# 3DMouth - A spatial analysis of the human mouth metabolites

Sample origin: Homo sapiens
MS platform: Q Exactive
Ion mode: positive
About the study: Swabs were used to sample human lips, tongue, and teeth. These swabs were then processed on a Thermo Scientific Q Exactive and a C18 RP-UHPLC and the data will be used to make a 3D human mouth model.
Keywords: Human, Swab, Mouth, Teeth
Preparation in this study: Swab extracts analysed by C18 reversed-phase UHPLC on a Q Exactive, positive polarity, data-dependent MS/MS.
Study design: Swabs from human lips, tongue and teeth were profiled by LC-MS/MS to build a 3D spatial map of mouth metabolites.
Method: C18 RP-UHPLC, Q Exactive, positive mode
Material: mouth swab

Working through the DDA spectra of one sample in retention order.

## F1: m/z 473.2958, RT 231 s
87.0446:8[C4H7O2+] 89.0602:94[C4H9O2+] 90.0635:5 103.0758:100[C5H11O2+] 104.0790:6 117.0912:3[C6H13O2+] 131.0706:3[C6H11O3+] 133.0860:56 134.0893:4 147.1015:28[C7H15O3+] 148.1050:3 177.1121:11[C8H17O4+]
-> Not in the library, but it fragments like undecaethylene glycol (OCCOCCOCCOCCOCCOCCOCCOCCOCCOCCOCCO) offset by -30.0106 = -CH2O. That gives C21H44O11 ([M+H]+). The formula is firmer than the structure.

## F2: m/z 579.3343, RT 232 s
89.0602:2[C4H9O2+] 103.0757:3[C5H11O2+] 111.0433:2[C6H7O2+] 133.0858:1 141.0539:1[C7H9O3+] 147.1015:1[C7H15O3+] 149.0729:1 155.0700:9 169.0859:1[C9H13O3+] 173.0808:2[C8H13O4+] 175.0503:1 185.0784:1[C7H14NaO4+] 193.0971:2 199.0975:1[C10H15O4+] 213.1078:1 217.1069:1 229.1041:1[C9H18NaO5+] 231.1127:2 241.1009:1 257.1357:1[C11H22NaO5+] 259.1074:7 271.1515:1[C12H24NaO5+] 285.1236:1 301.1611:1 303.1334:1 365.1698:1 389.2173:1[C17H34NaO8+] 433.2146:1 475.2067:1 477.2689:1 493.2632:1 495.2768:2[C21H44NaO11+] 521.2921:2[C23H46NaO11+] 522.2943:1 563.2623:1 579.3348:100[precursor]
-> Ion C26H52NaO12+, likely [M+Na]+ of C26H52O12; structure open. Likely class: Organooxygen compounds. This ion alone may not settle the call.

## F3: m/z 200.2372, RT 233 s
85.1017:1[C6H13+] 116.1436:10[C7H18N+] 117.1469:1 200.2372:100[precursor]
-> Ion formula C13H30N+; adduct and structure open. Likely class: Organonitrogen compounds.

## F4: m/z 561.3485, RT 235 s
87.0446:12[C4H7O2+] 89.0602:98[C4H9O2+] 90.0635:5 103.0758:100[C5H11O2+] 104.0790:6 107.0706:5 117.0912:5[C6H13O2+] 123.0919:3 131.0704:4[C6H11O3+] 133.0860:55 134.0893:4 147.1015:28[C7H15O3+] 148.1050:2 149.0710:2 177.1121:11[C8H17O4+] 219.0764:9 281.1132:3
-> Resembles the [M+H]+ spectrum of HO-PEG13-OH (OCCOCCOCCOCCOCCOCCOCCOCCOCCOCCOCCOCCOCCO, m/z 591.3586); the precursor differs by -CH2O. That gives C25H52O13 ([M+H]+). Treat the relationship as a lead only.

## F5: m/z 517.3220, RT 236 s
87.0445:13[C4H7O2+] 89.0602:98[C4H9O2+] 90.0634:5 103.0757:100[C5H11O2+] 104.0790:7 107.0706:2 117.0912:4[C6H13O2+] 123.0919:4 131.0706:2 133.0860:54 134.0894:4 147.1015:27[C7H15O3+] 148.1051:2 155.0703:2 163.0274:4 177.1121:11[C8H17O4+] 219.0761:10 220.0801:4 268.0833:22 269.0862:5 270.0800:3 273.0645:3 475.2056:21
-> Ion C23H49O12+, likely [M+H]+ of C23H48O12; structure open. Likely class: Organooxygen compounds.
Chance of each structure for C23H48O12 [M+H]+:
- COCCOCCOCCOCCOCCOCCOCCOCCOCCOCCOCCO: 0.30
- not listed: 0.70

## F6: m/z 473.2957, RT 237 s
87.0446:12[C4H7O2+] 89.0602:94[C4H9O2+] 90.0636:5 103.0758:100[C5H11O2+] 104.0790:7 117.0912:4[C6H13O2+] 131.0701:2[C6H11O3+] 133.0860:50 134.0891:3 147.1015:25[C7H15O3+] 148.1047:2 177.1121:10[C8H17O4+] 447.3453:2
-> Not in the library, but it fragments like undecaethylene glycol (OCCOCCOCCOCCOCCOCCOCCOCCOCCOCCOCCO) offset by -30.0106 = -CH2O. Formula C21H44O11, [M+H]+. Treat the relationship as a lead only.

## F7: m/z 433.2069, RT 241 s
83.0497:7[C5H7O+] 101.0600:2 111.0443:17[C6H7O2+] 113.0599:2 127.0754:5[C7H11O2+] 129.0547:3 155.0701:100 156.0735:10 173.0808:22[C8H13O4+] 174.0840:2 217.1069:16[C10H17O5+] 218.1102:2 261.1330:2 345.1543:2 389.1802:9[C18H29O9+] 390.1837:2 433.2066:32[precursor]
-> Ion formula C20H33O10+; adduct and structure open. Likely class: Carboxylic acids and derivatives. Possibly formed in the source.

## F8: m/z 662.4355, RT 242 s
87.0446:9[C4H7O2+] 89.0602:24[C4H9O2+] 103.0757:100[C5H11O2+] 104.0790:6 113.0599:3 117.0912:10[C6H13O2+] 129.0910:3 133.0859:11 147.1015:25[C7H15O3+] 148.1049:3 177.1119:3 662.4321:8[precursor]
-> Ion C30H64NO14+, likely [M+NH4]+ of C30H60O14; structure open. Likely class: Organooxygen compounds.
Chance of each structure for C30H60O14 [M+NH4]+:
- C=CCOCCOCCOCCOCCOCCOCCOCCOCCOCCOCCOCCOCCOCCOC: 0.30
- COCCOCCOCCOCCOCCOCCOCCOCCOCCOCCOCCOCCOC1CCCCO1: 0.11
- COCCOCCOCCOCCOCCOCCOCCOCCOCCOCCOCCOCCC(=O)OC(C)(C)C: 0.05
- C=COCCCOCCOCCOCCOCCOCCOCCOCCOCCOCCOCCOCCOCCOC: 0.04
- not listed: 0.50

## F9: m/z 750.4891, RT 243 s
87.0446:13[C4H7O2+] 89.0602:35[C4H9O2+] 103.0757:100[C5H11O2+] 104.0790:6 113.0599:4 117.0912:11[C6H13O2+] 129.0910:3 133.0859:17 147.1015:24[C7H15O3+] 161.1170:2 177.1122:3 750.4838:7[precursor]
-> Ion C34H72NO16+, likely [M+NH4]+ of C34H68O16; structure open. Likely class: Organooxygen compounds.
Chance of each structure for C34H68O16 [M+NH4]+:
- C=CCOCCOCCOCCOCCOCCOCCOCCOCCOCCOCCOCCOCCOCCOCCOCCOC: 0.44
- C=C(C)OCCOCCOCCOCCOCCOCCOCCOCCOCCOCCOCCOCCOCCOCCOCCOC (in silico): 0.03
- C=COCCCOCCOCCOCCOCCOCCOCCOCCOCCOCCOCCOCCOCCOCCOCCOC: 0.03
- COCCOCCOCCOCCOCCOCCOCCOCCOCCOCCOCCOCCOCCOCCOC1CCCCO1 (in silico): 0.03
- not listed: 0.47

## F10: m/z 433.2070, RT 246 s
83.0497:7[C5H7O+] 101.0601:2 111.0443:17[C6H7O2+] 113.0600:2 127.0754:5[C7H11O2+] 129.0547:2 155.0702:100 156.0735:10 173.0808:21[C8H13O4+] 174.0842:2 199.0963:2 217.1069:15[C10H17O5+] 261.1330:2 389.1802:7[C18H29O9+] 433.2066:26[precursor]
-> Ion formula C20H33O10+; adduct and structure open. Likely class: Carboxylic acids and derivatives. Possibly formed in the source.

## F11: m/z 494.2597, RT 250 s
83.0497:4[C5H7O+] 89.0602:2 111.0443:13[C6H7O2+] 127.0755:4 129.0548:3 137.0598:2 155.0702:100 156.0736:9 173.0808:29[C8H13O4+] 174.0841:3 199.0965:3 217.1069:28[C10H17O5+] 218.1103:4 258.0935:4 261.1330:7[C12H21O6+] 345.1542:3 389.1802:18[C18H29O9+] 390.1835:5 433.2067:9[C20H33O10+] 434.2101:2 477.2329:65[C22H37O11+] 478.2362:21 479.2393:2
-> Ion C22H40NO11+, likely [M+NH4]+ of C22H36O11; structure open.

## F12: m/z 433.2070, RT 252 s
83.0497:8[C5H7O+] 101.0600:2 111.0443:18[C6H7O2+] 113.0598:2 127.0754:5[C7H11O2+] 129.0547:2 155.0702:100 156.0736:10 173.0808:21[C8H13O4+] 174.0841:2 217.1069:15[C10H17O5+] 261.1331:2 389.1801:8[C18H29O9+] 390.1834:2 433.2061:32[precursor]
-> Ion formula C20H33O10+; adduct and structure open. Possibly formed in the source.

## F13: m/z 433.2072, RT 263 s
83.0497:7[C5H7O+] 101.0601:2 111.0443:18[C6H7O2+] 113.0600:2 127.0755:5[C7H11O2+] 129.0547:3 155.0702:100 156.0736:10 173.0808:22[C8H13O4+] 174.0842:2 199.0965:2 217.1069:16[C10H17O5+] 218.1103:2 389.1802:8[C18H29O9+] 390.1828:2 433.2066:30[precursor]
-> Ion formula C20H33O10+; adduct and structure open. Likely class: Carboxylic acids and derivatives. Possibly formed in the source.

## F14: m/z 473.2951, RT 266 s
85.0652:3 87.0446:12[C4H7O2+] 87.0812:4 89.0602:100[C4H9O2+] 90.0635:5 103.0757:96[C5H11O2+] 104.0791:7 107.0707:3 111.0444:8[C6H7O2+] 117.0913:5[C6H13O2+] 123.0920:3 129.0545:3 129.0915:3 131.0706:3 131.1068:6[C7H15O2+] 133.0860:52 134.0891:3 147.1015:26[C7H15O3+] 148.1049:2 149.0709:8 155.0702:20 163.0275:2 167.0817:5 173.0810:7[C8H13O4+] 177.1120:13[C8H17O4+] 181.0622:5 181.0971:2 193.0969:3 206.0870:3 217.1067:8[C10H17O5+] 219.0767:4 236.0802:7 258.0935:31 273.0641:6 447.3442:2 458.2027:2
-> Ion C21H45O11+, likely [M+H]+ of C21H44O11; structure open.
Chance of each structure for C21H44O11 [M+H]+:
- COCCOCCOCCOCCOCCOCCOCCOCCOCCOCCO: 0.30
- not listed: 0.70

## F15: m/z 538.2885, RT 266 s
83.0497:4[C5H7O+] 89.0603:6[C4H9O2+] 101.0602:2 103.0758:5[C5H11O2+] 111.0444:13[C6H7O2+] 127.0755:4 129.0548:4[C6H9O3+] 133.0861:2 137.0597:2 155.0703:100 156.0737:10 173.0808:33[C8H13O4+] 174.0841:2 199.0965:3 206.0870:2 217.1070:33[C10H17O5+] 218.1105:4 261.1331:9[C12H21O6+] 345.1547:3 389.1804:16[C18H29O9+] 390.1837:4 433.2068:22[C20H33O10+] 434.2102:6 477.2329:48[C22H37O11+] 478.2366:14 521.2597:2
-> Ion C24H44NO12+, likely [M+NH4]+ of C24H40O12; structure open. Likely class: Carboxylic acids and derivatives.

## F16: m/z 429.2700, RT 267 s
83.0503:2 87.0446:11[C4H7O2+] 89.0602:96[C4H9O2+] 90.0635:5 103.0758:100[C5H11O2+] 104.0791:7 105.0714:3 107.0718:4 107.0866:2 111.0448:4[C6H7O2+] 117.0925:3 123.0820:4 125.0614:3 129.0565:3 133.0649:85[C9H9O+] 133.0859:50 134.0683:9 134.0910:3 147.1015:27[C7H15O3+] 148.1066:2 149.0729:8 155.0702:19 163.0299:3 177.1121:10[C8H17O4+] 193.1002:3 214.0888:2 219.0795:3 236.0804:29 273.0692:6
-> Ion C19H41O10+, likely [M+H]+ of C19H40O10; structure open.
Chance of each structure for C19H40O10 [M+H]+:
- nonaethylene glycol monomethyl ether, COCCOCCOCCOCCOCCOCCOCCOCCOCCO: 0.27
- not listed: 0.73

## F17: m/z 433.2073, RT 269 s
83.0497:7[C5H7O+] 111.0443:17[C6H7O2+] 113.0599:2 127.0755:5[C7H11O2+] 129.0547:3 155.0702:100 156.0736:11 173.0808:21[C8H13O4+] 174.0842:2 217.1070:16[C10H17O5+] 218.1102:2 261.1332:2 389.1804:8[C18H29O9+] 390.1836:2 433.2067:31[precursor]
-> Ion formula C20H33O10+; adduct and structure open. Likely class: Carboxylic acids and derivatives. Possibly formed in the source.

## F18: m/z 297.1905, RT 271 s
87.0447:2 89.0602:76[C4H9O2+] 90.0635:3 103.0758:100[C5H11O2+] 104.0791:7 106.0654:5 107.0704:3 121.0764:2 123.0918:25 124.0951:2 133.0652:6[C9H9O+] 133.0860:38 134.0476:2 134.0893:3 147.1015:16[C7H15O3+] 149.0710:37 150.0744:3 177.1119:6[C8H17O4+] 271.1542:2 297.1891:4[precursor]
-> Ion C13H29O7+, likely [M+H]+ of C13H28O7; structure open. Likely class: Organooxygen compounds.
Chance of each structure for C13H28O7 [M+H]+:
- hexaethylene glycol monomethyl ether, COCCOCCOCCOCCOCCOCCO: 0.55
- not listed: 0.45
